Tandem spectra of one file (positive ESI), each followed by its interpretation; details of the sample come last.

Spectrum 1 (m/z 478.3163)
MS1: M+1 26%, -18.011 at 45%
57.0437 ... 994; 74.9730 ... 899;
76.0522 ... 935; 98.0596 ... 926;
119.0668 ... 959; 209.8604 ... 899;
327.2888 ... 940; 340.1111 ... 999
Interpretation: No confident match or formula. Retention 18.7 min. Collision energy 23.

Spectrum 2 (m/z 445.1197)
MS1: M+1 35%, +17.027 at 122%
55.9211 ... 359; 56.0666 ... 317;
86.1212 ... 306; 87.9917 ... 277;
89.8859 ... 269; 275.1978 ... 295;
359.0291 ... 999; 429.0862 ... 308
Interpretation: Not annotated. Retention 22.8 min. Collision energy 23.

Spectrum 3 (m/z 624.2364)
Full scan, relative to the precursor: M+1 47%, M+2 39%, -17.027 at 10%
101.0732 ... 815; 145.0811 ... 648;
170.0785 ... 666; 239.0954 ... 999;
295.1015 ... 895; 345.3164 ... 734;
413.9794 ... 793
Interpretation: No annotation. Retention 23.9 min. Collision energy 23.

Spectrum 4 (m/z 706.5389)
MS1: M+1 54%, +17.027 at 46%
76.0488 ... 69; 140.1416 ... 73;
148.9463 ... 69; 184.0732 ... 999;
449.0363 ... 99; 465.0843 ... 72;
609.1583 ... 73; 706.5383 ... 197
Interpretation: [M+H]+ of PC 30:0, C38H76NO8P (rule-based lipid annotation). Retention 22.4 min. Collision energy 23.
Peaks: m/z 184.0732 C5H15NO4P+; m/z 706.5383 C38H77NO8P+ precursor

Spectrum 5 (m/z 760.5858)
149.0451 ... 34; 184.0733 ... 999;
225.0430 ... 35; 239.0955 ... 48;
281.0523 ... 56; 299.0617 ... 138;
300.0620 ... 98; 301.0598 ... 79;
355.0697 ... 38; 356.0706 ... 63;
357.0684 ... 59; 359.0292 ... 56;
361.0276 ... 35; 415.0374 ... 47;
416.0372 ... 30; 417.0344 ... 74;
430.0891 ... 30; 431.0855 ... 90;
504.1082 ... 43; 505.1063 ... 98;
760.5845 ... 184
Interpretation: Ion C42H83NO8P+, likely [M+H]+ of C42H82NO8P; structure open. Class: Glycerophospholipids. Retention 22.2 min. Collision energy 23.
Peaks: m/z 184.0733 C5H15NO4P+; m/z 760.5845 C42H83NO8P+ precursor

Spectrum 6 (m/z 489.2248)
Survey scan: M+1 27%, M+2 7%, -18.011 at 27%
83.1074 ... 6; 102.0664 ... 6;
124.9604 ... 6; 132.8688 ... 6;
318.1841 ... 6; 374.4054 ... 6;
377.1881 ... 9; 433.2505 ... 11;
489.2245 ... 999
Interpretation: No annotation. Retention 18.4 min. Collision energy 23.

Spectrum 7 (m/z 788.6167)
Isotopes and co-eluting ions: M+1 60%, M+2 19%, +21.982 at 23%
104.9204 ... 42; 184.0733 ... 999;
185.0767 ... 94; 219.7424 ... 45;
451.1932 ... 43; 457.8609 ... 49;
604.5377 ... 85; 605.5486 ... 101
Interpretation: phosphatidylcholine; PC 36:1; C44H86NO8P; [M+H]+. Retention 22.4 min. Collision energy 23.
Peaks: m/z 184.0733 C5H15NO4P+; m/z 605.5486 C39H73O4+

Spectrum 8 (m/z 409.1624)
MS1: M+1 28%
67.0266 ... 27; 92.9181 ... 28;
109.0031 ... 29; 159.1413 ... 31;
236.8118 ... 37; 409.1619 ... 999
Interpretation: Unknown. Retention 22.0 min. Collision energy 23.

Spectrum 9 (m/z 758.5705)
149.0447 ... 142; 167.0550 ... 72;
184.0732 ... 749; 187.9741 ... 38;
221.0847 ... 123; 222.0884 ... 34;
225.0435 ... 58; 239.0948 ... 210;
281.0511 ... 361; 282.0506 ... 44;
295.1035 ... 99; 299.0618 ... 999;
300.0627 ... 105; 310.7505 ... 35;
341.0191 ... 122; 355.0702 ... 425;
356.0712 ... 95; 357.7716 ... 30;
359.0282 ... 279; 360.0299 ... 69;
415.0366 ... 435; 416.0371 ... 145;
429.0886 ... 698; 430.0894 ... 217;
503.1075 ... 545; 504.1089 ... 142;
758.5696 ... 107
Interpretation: phosphatidylcholine; PC 34:2; C42H80NO8P; [M+H]+. Retention 22.4 min. Collision energy 23.
Peaks: m/z 149.0447 C5H9O5+; m/z 184.0732 C5H15NO4P+; m/z 239.0948 C15H13NO2+•; m/z 758.5696 C42H81NO8P+ precursor

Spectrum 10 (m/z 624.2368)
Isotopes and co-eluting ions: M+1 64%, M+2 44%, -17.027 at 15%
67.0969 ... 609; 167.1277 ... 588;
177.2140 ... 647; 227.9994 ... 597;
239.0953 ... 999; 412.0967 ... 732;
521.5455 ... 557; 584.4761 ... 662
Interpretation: Not annotated. Retention 22.7 min. Collision energy 23.

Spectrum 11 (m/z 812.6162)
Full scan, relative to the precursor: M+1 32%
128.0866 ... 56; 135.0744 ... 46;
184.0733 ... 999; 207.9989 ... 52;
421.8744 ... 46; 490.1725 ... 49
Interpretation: [M+H]+ of PC 38:3, C46H86NO8P (rule-based lipid annotation). Retention 22.4 min. Collision energy 23.
Peaks: m/z 184.0733 C5H15NO4P+

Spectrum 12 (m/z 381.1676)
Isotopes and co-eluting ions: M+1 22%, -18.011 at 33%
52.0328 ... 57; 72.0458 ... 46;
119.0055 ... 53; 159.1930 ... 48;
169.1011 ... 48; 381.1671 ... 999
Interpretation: No annotation. Retention 23.1 min. Collision energy 23.

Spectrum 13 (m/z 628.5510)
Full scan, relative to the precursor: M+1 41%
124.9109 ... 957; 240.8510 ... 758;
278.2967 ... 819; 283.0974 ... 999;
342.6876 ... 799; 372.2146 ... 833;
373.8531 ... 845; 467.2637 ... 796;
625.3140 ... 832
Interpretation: Unassigned. Retention 21.3 min. Collision energy 23.

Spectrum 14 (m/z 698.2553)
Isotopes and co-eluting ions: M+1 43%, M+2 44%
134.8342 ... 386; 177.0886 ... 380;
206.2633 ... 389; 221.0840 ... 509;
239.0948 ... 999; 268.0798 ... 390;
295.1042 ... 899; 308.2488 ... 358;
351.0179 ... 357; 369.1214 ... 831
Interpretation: Unknown. Retention 23.6 min. Collision energy 23.

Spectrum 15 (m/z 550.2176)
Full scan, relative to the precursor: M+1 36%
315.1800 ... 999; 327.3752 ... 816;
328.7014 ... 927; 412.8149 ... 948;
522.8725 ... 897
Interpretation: Unassigned. Retention 23.4 min. Collision energy 23.

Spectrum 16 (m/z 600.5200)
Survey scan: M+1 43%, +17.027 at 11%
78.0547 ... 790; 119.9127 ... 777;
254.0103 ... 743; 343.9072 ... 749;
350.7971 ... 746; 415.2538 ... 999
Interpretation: No annotation. Retention 19.8 min. Collision energy 23.

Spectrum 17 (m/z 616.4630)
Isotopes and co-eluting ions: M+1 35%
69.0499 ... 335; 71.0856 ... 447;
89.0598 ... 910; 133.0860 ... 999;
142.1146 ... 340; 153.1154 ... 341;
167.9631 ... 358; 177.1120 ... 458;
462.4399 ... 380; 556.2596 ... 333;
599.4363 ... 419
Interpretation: Composition C30H66NO11+; not identified further. Retention 19.6 min. Collision energy 23.
Peaks: m/z 71.0856 C5H11+; m/z 89.0598 C4H9O2+; m/z 133.0860 C6H13O3+; m/z 177.1120 C8H17O4+; m/z 599.4363 C30H63O11+ (loss of NH3)

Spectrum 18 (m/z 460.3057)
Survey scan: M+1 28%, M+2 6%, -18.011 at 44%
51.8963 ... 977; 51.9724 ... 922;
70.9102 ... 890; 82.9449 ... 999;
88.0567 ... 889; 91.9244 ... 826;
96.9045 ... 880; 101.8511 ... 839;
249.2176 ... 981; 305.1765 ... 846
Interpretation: Unknown. Retention 18.2 min. Collision energy 23.

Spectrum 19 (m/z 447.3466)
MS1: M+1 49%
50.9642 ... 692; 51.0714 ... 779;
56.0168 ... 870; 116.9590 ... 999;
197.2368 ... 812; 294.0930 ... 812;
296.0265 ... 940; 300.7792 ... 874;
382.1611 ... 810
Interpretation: No annotation. Retention 23.5 min. Collision energy 23.

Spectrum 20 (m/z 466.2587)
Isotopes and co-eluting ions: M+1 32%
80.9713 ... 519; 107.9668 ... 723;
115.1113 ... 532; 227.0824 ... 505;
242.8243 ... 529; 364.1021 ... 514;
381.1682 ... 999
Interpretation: Not annotated. Retention 19.8 min. Collision energy 23.

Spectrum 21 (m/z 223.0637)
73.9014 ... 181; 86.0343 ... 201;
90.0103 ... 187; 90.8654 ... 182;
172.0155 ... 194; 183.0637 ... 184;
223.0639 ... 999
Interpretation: No annotation. Retention 23.1 min. Collision energy 23.

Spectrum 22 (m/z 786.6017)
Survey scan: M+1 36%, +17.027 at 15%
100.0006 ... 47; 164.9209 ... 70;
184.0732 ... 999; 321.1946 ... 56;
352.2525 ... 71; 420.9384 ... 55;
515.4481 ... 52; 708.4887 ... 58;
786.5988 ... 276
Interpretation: PC 36:2, C44H84NO8P, [M+H]+; phosphatidylcholine by its class-specific fragments. Retention 22.6 min. Collision energy 23.
Peaks: m/z 184.0732 C5H15NO4P+; m/z 786.5988 C44H85NO8P+ precursor

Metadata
Species: Homo sapiens
MS platform: Thermo Orbitrap Exploris 240
Sample: treatment: mock infection; time: 24 hours post infection; strain: HFF-hTERT fibroblasts; material: cultured fibroblast cells; chromatography: Reversed phase; Phenomenex Kinetex C18 (100 x 2.1mm,2.6um); sample source: Primary human fibroblast cells (HFF)
Study: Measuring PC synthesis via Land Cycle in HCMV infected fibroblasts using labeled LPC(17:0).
